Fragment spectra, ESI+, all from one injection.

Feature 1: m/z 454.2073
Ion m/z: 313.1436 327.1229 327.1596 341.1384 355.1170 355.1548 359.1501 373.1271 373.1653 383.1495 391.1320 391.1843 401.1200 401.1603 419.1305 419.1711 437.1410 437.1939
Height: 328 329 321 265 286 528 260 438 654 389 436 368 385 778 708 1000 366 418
label: - [C19H19O5+] [C20H23O4+] - - [C21H23O5+ loss of CH9NO4] [C20H23O6+ loss of C2H9NO3] - [C21H25O6+ loss of CH7NO3] [C22H23O6+ loss of H9NO3] - [C17H29NO9+•] - [C22H25O7+ loss of 2 H2O + NH3] - [C22H27O8+ loss of H2O + NH3] - -
Annotation: The ion is C22H32NO9+. Likely class: Prenol lipids. Elutes at 5.0 min.

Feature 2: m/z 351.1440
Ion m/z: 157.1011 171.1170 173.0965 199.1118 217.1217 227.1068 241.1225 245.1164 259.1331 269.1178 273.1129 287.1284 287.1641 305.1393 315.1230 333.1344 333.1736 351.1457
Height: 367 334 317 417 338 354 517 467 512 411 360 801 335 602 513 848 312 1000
label: [C12H13+] [C13H15+] [C12H13O+] [C14H15O+] - [C15H15O2+] [C16H17O2+] - [C16H19O3+ loss of C2H4O4] [C17H17O3+ loss of CH6O4] [C16H17O4+ loss of C2H6O3] [C17H19O4+ loss of CH2O2 + H2O] - [C17H21O5+ loss of CH2O2] [C18H19O5+ loss of 2 H2O] [C18H21O6+ loss of H2O] - [precursor]
Annotation: Ion C18H23O7+, likely [M+H]+ of C18H22O7; structure open. Elutes at 5.0 min.

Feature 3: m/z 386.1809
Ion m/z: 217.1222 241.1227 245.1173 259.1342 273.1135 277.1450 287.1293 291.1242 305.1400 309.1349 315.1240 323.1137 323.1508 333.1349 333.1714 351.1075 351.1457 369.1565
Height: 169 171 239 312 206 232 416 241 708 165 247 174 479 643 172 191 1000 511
label: [C14H17O2+] [C16H17O2+] [C15H17O3+] [C16H19O3+] [C16H17O4+] [C16H21O4+] [C17H19O4+ loss of CH9NO4] [C16H19O5+ loss of C2H9NO3] [C17H21O5+ loss of CH7NO3] [C16H21O6+ loss of C2H7NO2] [C18H19O5+ loss of H9NO3] [C16H19O7+ loss of C2H9NO] [C17H23O6+ loss of CH5NO2] [C18H21O6+ loss of 2 H2O + NH3] - - [C18H23O7+ loss of H2O + NH3] [C18H25O8+ loss of NH3]
Annotation: Ion C18H28NO8+, likely [M+NH4]+ of C18H24O8; structure open. Elutes at 5.1 min.

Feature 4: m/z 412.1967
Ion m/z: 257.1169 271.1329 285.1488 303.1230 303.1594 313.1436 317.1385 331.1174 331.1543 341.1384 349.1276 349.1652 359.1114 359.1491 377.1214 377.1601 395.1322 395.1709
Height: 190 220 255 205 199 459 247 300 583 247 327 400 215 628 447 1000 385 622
label: - [C17H19O3+] [C18H21O3+] [C17H19O5+] [C18H23O4+] [C19H21O4+ loss of CH9NO4] [C18H21O5+ loss of C2H9NO3] - [C19H23O5+ loss of CH7NO3] - - [C19H25O6+ loss of CH5NO2] - - - [C20H25O7+ loss of H2O + NH3] - [C20H27O8+ loss of NH3]
Annotation: Ion C20H30NO8+, likely [M+NH4]+ of C20H26O8; structure open. Elutes at 5.1 min.

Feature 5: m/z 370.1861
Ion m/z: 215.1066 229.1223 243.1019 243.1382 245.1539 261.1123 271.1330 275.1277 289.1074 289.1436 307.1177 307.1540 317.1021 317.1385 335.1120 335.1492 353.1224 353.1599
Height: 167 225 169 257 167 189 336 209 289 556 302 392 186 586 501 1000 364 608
label: - [C15H17O2+] [C15H15O3+] [C16H19O2+] [C16H21O2+] [C15H17O4+] [C17H19O3+ loss of CH9NO4] - [C16H17O5+ loss of C2H11NO2] [C17H21O4+ loss of CH7NO3] - - - - - [C18H23O6+ loss of H2O + NH3] - [C18H25O7+ loss of NH3]
Annotation: Ion C18H28NO7+, likely [M+NH4]+ of C18H24O7; structure open. Elutes at 5.1 min.

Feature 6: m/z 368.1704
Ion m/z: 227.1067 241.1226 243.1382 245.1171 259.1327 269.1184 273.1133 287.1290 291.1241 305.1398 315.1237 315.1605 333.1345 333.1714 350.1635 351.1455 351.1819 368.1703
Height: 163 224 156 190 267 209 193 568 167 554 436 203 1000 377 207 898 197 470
label: [C15H15O2+] [C16H17O2+] [C16H19O2+] - - [C17H17O3+ loss of CH9NO4] [C16H17O4+ loss of C2H9NO3] [C17H19O4+ loss of CH7NO3] [C16H19O5+ loss of C2H7NO2] [C17H21O5+ loss of CH5NO2] [C18H19O5+ loss of 2 H2O + NH3] - [C18H21O6+ loss of H2O + NH3] - - [C18H23O7+ loss of NH3] - [precursor]
Annotation: The ion is C18H26NO7+. Elutes at 5.1 min.

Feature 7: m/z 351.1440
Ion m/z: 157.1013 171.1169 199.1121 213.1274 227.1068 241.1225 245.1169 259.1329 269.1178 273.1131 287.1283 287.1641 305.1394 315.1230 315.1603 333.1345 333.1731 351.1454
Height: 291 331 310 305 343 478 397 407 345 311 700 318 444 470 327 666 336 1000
label: [C12H13+] [C13H15+] [C14H15O+] [C15H17O+] [C15H15O2+] [C16H17O2+] - [C16H19O3+ loss of C2H4O4] [C17H17O3+ loss of CH6O4] [C16H17O4+ loss of C2H6O3] [C17H19O4+ loss of CH2O2 + H2O] - [C17H21O5+ loss of CH2O2] [C18H19O5+ loss of 2 H2O] - [C18H21O6+ loss of H2O] - [precursor]
Annotation: The ion is C18H23O7+. Elutes at 5.1 min.

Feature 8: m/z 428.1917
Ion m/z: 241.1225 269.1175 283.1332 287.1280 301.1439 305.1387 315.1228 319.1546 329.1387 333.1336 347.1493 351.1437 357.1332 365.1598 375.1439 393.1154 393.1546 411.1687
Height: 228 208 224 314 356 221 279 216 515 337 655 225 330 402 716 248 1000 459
label: - [C17H17O3+] [C18H19O3+] [C17H19O4+] [C18H21O4+] [C17H21O5+] - [C18H23O5+] [C19H21O5+ loss of CH9NO4] [C18H21O6+ loss of C2H9NO3] [C19H23O6+ loss of CH7NO3] - - [C19H25O7+ loss of CH5NO2] - - [C20H25O8+ loss of H2O + NH3] -
Annotation: Ion C20H30NO9+, likely [M+NH4]+ of C20H26O9; structure open. Elutes at 5.1 min.

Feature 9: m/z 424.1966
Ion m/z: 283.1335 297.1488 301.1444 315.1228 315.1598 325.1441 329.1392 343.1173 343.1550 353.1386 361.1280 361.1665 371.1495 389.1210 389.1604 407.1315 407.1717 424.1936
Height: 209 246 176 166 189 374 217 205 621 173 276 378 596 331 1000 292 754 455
label: [C18H19O3+] [C19H21O3+] [C18H21O4+] - [C19H23O4+] [C20H21O4+ loss of CH9NO4] [C19H21O5+ loss of C2H9NO3] - [C20H23O5+ loss of CH7NO3] [C21H21O5+ loss of H9NO3] - [C20H25O6+ loss of CH5NO2] [C21H23O6+ loss of 2 H2O + NH3] - [C21H25O7+ loss of H2O + NH3] - [C21H27O8+ loss of NH3] [precursor]
Annotation: Ion C21H30NO8+, likely [M+NH4]+ of C21H26O8; structure open. Elutes at 5.1 min.

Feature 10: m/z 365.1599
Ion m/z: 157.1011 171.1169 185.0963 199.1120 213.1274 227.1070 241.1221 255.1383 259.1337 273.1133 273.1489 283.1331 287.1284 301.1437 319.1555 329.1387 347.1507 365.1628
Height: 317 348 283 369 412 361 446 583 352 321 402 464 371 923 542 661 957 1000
label: [C12H13+] [C13H15+] [C13H13O+] [C14H15O+] [C15H17O+] [C15H15O2+] - [C17H19O2+] [C16H19O3+] [C16H17O4+ loss of C3H8O3] [C17H21O3+ loss of C2H4O4] [C18H19O3+ loss of CH6O4] [C17H19O4+ loss of C2H6O3] [C18H21O4+ loss of CH2O2 + H2O] [C18H23O5+ loss of CH2O2] [C19H21O5+ loss of 2 H2O] [C19H23O6+ loss of H2O] [precursor]
Annotation: The ion is C19H25O7+. Elutes at 5.1 min.

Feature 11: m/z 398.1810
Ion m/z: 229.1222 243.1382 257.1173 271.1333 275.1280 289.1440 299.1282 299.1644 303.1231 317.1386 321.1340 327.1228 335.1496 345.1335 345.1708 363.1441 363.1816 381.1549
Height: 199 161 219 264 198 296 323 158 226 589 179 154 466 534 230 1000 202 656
label: [C15H17O2+] [C16H19O2+] [C16H17O3+] [C17H19O3+] [C16H19O4+] [C17H21O4+] [C18H19O4+ loss of CH9NO4] - [C17H19O5+ loss of C2H9NO3] [C18H21O5+ loss of CH7NO3] [C17H21O6+ loss of C2H7NO2] - [C18H23O6+ loss of CH5NO2] [C19H21O6+ loss of 2 H2O + NH3] - [C19H23O7+ loss of H2O + NH3] - [C19H25O8+ loss of NH3]
Annotation: Ion C19H28NO8+, likely [M+NH4]+ of C19H24O8; structure open. Elutes at 5.2 min.

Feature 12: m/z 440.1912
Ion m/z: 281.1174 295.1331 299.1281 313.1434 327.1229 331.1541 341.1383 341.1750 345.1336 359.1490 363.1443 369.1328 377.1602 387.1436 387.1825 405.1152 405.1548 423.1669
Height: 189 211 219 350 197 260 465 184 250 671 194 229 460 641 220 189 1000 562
label: [C18H17O3+] [C19H19O3+] [C18H19O4+] - - - - - [C19H21O6+ loss of C2H9NO3] - [C19H23O7+ loss of C2H7NO2] - [C20H25O7+ loss of CH5NO2] - - - [C21H25O8+ loss of H2O + NH3] [C21H27O9+ loss of NH3]
Annotation: Ion C21H30NO9+, likely [M+NH4]+ of C21H26O9; structure open. Elutes at 5.2 min.

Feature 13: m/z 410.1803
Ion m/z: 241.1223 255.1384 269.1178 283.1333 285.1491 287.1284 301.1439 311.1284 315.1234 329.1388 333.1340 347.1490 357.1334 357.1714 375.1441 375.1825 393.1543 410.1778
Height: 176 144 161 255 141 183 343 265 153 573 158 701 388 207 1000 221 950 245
label: [C16H17O2+] [C17H19O2+] [C17H17O3+] [C18H19O3+] [C18H21O3+] [C17H19O4+] [C18H21O4+] [C19H19O4+ loss of CH9NO4] [C18H19O5+ loss of C2H9NO3] [C19H21O5+ loss of CH7NO3] [C18H21O6+ loss of C2H7NO2] - - - [C20H23O7+ loss of H2O + NH3] - - [precursor]
Annotation: Ion C20H28NO8+, likely [M+NH4]+ of C20H24O8; structure open. Elutes at 5.2 min.

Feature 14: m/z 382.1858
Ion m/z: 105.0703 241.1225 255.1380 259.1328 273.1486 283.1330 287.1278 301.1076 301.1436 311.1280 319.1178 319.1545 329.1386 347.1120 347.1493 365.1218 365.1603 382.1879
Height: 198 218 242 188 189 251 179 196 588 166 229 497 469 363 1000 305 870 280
label: [C8H9+] [C16H17O2+] [C17H19O2+] - [C17H21O3+] [C18H19O3+ loss of CH9NO4] - [C17H17O5+ loss of C2H11NO2] [C18H21O4+ loss of CH7NO3] [C19H19O4+ loss of H9NO3] [C17H19O6+ loss of C2H9NO] [C18H23O5+ loss of CH5NO2] [C19H21O5+ loss of 2 H2O + NH3] - [C19H23O6+ loss of H2O + NH3] - [C19H25O7+ loss of NH3] [precursor]
Annotation: Ion C19H28NO7+, likely [M+NH4]+ of C19H24O7; structure open. Elutes at 5.2 min.

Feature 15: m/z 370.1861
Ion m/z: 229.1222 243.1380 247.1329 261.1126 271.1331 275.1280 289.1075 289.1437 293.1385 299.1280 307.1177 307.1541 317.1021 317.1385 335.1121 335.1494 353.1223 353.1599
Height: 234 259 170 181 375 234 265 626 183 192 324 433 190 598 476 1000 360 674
label: [C15H17O2+] [C16H19O2+] [C15H19O3+] [C15H17O4+] [C17H19O3+ loss of CH9NO4] [C16H19O4+ loss of C2H9NO3] [C16H17O5+ loss of C2H11NO2] [C17H21O4+ loss of CH7NO3] [C16H21O5+ loss of C2H7NO2] [C18H19O4+ loss of H9NO3] - - - - - [C18H23O6+ loss of H2O + NH3] - [C18H25O7+ loss of NH3]
Annotation: Ion C18H28NO7+, likely [M+NH4]+ of C18H24O7; structure open. Elutes at 5.2 min.

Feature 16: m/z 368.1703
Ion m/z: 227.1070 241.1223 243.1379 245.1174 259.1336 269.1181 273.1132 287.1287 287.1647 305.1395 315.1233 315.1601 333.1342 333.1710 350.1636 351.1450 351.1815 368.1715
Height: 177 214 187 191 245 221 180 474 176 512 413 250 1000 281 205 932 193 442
label: [C15H15O2+] [C16H17O2+] [C16H19O2+] [C15H17O3+] [C16H19O3+] [C17H17O3+ loss of CH9NO4] [C16H17O4+ loss of C2H9NO3] [C17H19O4+ loss of CH7NO3] - [C17H21O5+ loss of CH5NO2] [C18H19O5+ loss of 2 H2O + NH3] - [C18H21O6+ loss of H2O + NH3] - - [C18H23O7+ loss of NH3] - [precursor]
Annotation: The ion is C18H26NO7+. Elutes at 5.2 min.

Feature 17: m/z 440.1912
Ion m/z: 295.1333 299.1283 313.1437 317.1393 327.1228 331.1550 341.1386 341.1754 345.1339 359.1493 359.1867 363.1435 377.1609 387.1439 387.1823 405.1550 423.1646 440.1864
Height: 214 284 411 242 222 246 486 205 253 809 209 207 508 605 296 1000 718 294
label: [C19H19O3+] [C18H19O4+] [C19H21O4+] [C18H21O5+] - [C19H23O5+] [C20H21O5+ loss of CH9NO4] - [C19H21O6+ loss of C2H9NO3] [C20H23O6+ loss of CH7NO3] - - [C20H25O7+ loss of CH5NO2] - - [C21H25O8+ loss of H2O + NH3] - -
Annotation: Ion C21H30NO9+, likely [M+NH4]+ of C21H26O9; structure open. Elutes at 5.3 min.

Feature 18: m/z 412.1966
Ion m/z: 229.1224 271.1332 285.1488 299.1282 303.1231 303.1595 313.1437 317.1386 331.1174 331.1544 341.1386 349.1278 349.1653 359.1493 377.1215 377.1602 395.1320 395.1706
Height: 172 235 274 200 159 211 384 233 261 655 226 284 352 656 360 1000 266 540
label: [C15H17O2+] [C17H19O3+] [C18H21O3+] [C18H19O4+] [C17H19O5+] [C18H23O4+] [C19H21O4+ loss of CH9NO4] [C18H21O5+ loss of C2H9NO3] - [C19H23O5+ loss of CH7NO3] [C20H21O5+ loss of H9NO3] - [C19H25O6+ loss of CH5NO2] [C20H23O6+ loss of 2 H2O + NH3] - [C20H25O7+ loss of H2O + NH3] - [C20H27O8+ loss of NH3]
Annotation: Ion C20H30NO8+, likely [M+NH4]+ of C20H26O8; structure open. Elutes at 5.3 min.

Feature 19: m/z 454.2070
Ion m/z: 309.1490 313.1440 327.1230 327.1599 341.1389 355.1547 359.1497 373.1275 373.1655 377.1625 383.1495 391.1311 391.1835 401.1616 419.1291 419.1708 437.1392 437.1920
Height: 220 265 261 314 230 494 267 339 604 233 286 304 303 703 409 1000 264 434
label: [C20H21O3+] [C19H21O4+] [C19H19O5+] [C20H23O4+] [C20H21O5+] [C21H23O5+ loss of CH9NO4] [C20H23O6+ loss of C2H9NO3] - [C21H25O6+ loss of CH7NO3] - [C22H23O6+ loss of H9NO3] - - [C22H25O7+ loss of 2 H2O + NH3] - [C22H27O8+ loss of H2O + NH3] - -
Annotation: Ion C22H32NO9+, likely [M+NH4]+ of C22H28O9; structure open. Elutes at 5.3 min.

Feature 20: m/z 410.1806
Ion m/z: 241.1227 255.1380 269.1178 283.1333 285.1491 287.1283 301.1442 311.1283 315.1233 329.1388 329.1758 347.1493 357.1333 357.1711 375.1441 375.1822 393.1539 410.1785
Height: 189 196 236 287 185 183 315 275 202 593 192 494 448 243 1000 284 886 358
label: [C16H17O2+] [C17H19O2+] [C17H17O3+] [C18H19O3+] [C18H21O3+] [C17H19O4+] [C18H21O4+] [C19H19O4+ loss of CH9NO4] [C18H19O5+ loss of C2H9NO3] [C19H21O5+ loss of CH7NO3] - [C19H23O6+ loss of CH5NO2] - - [C20H23O7+ loss of H2O + NH3] - - [precursor]
Annotation: Ion C20H28NO8+, likely [M+NH4]+ of C20H24O8; structure open. Elutes at 5.3 min.

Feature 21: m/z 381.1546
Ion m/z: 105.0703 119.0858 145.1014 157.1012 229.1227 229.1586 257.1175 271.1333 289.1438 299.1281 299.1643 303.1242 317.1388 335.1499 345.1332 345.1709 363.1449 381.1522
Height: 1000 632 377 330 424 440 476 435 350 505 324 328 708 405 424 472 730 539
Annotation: Not annotated. Elutes at 5.3 min.

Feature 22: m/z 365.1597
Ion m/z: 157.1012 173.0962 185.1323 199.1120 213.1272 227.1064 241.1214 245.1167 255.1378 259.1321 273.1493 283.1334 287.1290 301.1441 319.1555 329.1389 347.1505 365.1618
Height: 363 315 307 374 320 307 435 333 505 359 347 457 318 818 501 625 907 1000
label: [C12H13+] [C12H13O+] [C14H17+] [C14H15O+] [C15H17O+] - - - - - [C17H21O3+ loss of C2H4O4] [C18H19O3+ loss of CH6O4] [C17H19O4+ loss of C2H6O3] [C18H21O4+ loss of CH2O2 + H2O] [C18H23O5+ loss of CH2O2] [C19H21O5+ loss of 2 H2O] [C19H23O6+ loss of H2O] [precursor]
Annotation: Ion C19H25O7+, likely [M+H]+ of C19H24O7; structure open. Elutes at 5.3 min.

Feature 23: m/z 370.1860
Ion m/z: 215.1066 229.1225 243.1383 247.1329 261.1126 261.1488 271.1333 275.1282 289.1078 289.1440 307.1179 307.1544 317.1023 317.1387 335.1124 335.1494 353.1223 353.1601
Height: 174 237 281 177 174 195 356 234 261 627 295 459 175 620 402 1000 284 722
label: - [C15H17O2+] [C16H19O2+] [C15H19O3+] [C15H17O4+] [C16H21O3+] [C17H19O3+ loss of CH9NO4] [C16H19O4+ loss of C2H9NO3] [C16H17O5+ loss of C2H11NO2] [C17H21O4+ loss of CH7NO3] [C16H19O6+ loss of C2H9NO] [C17H23O5+ loss of CH5NO2] - [C18H21O5+ loss of 2 H2O + NH3] - [C18H23O6+ loss of H2O + NH3] - [C18H25O7+ loss of NH3]
Annotation: Ion C18H28NO7+, likely [M+NH4]+ of C18H24O7; structure open. Elutes at 5.3 min.

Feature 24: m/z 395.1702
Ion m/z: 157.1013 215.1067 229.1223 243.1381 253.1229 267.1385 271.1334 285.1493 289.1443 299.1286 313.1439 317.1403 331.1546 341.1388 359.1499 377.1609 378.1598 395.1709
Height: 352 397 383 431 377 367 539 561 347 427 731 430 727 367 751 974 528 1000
label: [C12H13+] [C14H15O2+] [C15H17O2+] [C16H19O2+] [C17H17O2+] [C18H19O2+] [C17H19O3+] [C18H21O3+] [C17H21O4+] [C18H19O4+ loss of C2H8O4] [C19H21O4+ loss of CH6O4] [C18H21O5+ loss of C2H6O3] [C19H23O5+ loss of CH2O2 + H2O] [C20H21O5+ loss of 3 H2O] [C20H23O6+ loss of 2 H2O] [C20H25O7+ loss of H2O] - [precursor]
Annotation: The ion is C20H27O8+. Likely class: Prenol lipids. Elutes at 5.3 min.

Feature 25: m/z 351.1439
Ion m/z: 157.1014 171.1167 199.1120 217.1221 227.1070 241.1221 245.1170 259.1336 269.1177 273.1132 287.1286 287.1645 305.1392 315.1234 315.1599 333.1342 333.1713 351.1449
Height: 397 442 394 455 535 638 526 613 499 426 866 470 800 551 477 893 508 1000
label: [C12H13+] [C13H15+] [C14H15O+] [C14H17O2+] [C15H15O2+] - - [C16H19O3+ loss of C2H4O4] [C17H17O3+ loss of CH6O4] [C16H17O4+ loss of C2H6O3] [C17H19O4+ loss of CH2O2 + H2O] - [C17H21O5+ loss of CH2O2] [C18H19O5+ loss of 2 H2O] - [C18H21O6+ loss of H2O] - [precursor]
Annotation: The ion is C18H23O7+. Elutes at 5.3 min.

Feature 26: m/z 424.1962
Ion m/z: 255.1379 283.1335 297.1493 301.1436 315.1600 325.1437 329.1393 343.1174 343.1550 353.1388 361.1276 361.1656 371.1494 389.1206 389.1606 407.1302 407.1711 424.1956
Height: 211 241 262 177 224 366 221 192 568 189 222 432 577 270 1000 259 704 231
label: [C17H19O2+] [C18H19O3+] [C19H21O3+] [C18H21O4+] [C19H23O4+] [C20H21O4+ loss of CH9NO4] [C19H21O5+ loss of C2H9NO3] - [C20H23O5+ loss of CH7NO3] [C21H21O5+ loss of H9NO3] - [C20H25O6+ loss of CH5NO2] [C21H23O6+ loss of 2 H2O + NH3] - [C21H25O7+ loss of H2O + NH3] - [C21H27O8+ loss of NH3] [precursor]
Annotation: Ion C21H30NO8+, likely [M+NH4]+ of C21H26O8; structure open. Elutes at 5.3 min.

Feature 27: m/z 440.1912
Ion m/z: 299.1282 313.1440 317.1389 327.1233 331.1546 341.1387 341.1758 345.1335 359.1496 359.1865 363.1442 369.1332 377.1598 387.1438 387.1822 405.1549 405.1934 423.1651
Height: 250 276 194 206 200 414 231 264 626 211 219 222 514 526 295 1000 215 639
label: [C18H19O4+] [C19H21O4+] [C18H21O5+] [C19H19O5+] [C19H23O5+] [C20H21O5+ loss of CH9NO4] - [C19H21O6+ loss of C2H9NO3] [C20H23O6+ loss of CH7NO3] - [C19H23O7+ loss of C2H7NO2] - [C20H25O7+ loss of CH5NO2] - - [C21H25O8+ loss of H2O + NH3] - -
Annotation: Ion C21H30NO9+, likely [M+NH4]+ of C21H26O9; structure open. Elutes at 5.4 min.

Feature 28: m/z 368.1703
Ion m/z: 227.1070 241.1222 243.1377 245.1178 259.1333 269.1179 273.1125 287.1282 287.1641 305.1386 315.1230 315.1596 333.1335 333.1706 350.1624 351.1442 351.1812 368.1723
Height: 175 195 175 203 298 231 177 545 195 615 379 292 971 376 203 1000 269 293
label: [C15H15O2+] [C16H17O2+] - [C15H17O3+] [C16H19O3+] [C17H17O3+ loss of CH9NO4] [C16H17O4+ loss of C2H9NO3] [C17H19O4+ loss of CH7NO3] - [C17H21O5+ loss of CH5NO2] [C18H19O5+ loss of 2 H2O + NH3] - [C18H21O6+ loss of H2O + NH3] - - [C18H23O7+ loss of NH3] - [precursor]
Annotation: The ion is C18H26NO7+. Elutes at 5.4 min.

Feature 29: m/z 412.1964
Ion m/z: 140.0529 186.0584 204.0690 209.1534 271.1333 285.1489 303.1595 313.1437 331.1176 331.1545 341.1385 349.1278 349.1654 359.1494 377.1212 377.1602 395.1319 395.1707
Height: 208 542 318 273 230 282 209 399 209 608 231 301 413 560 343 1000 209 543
label: - - - [C13H21O2+] [C17H19O3+] [C18H21O3+] [C18H23O4+] [C19H21O4+ loss of CH9NO4] - [C19H23O5+ loss of CH7NO3] - - [C19H25O6+ loss of CH5NO2] [C20H23O6+ loss of 2 H2O + NH3] - [C20H25O7+ loss of H2O + NH3] - [C20H27O8+ loss of NH3]
Annotation: Ion C20H30NO8+, likely [M+NH4]+ of C20H26O8; structure open. Elutes at 5.4 min.

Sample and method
Instrument: Q Exactive
Preparation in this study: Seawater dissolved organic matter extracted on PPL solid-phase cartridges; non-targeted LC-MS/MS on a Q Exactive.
Run type: pooled QC
Title: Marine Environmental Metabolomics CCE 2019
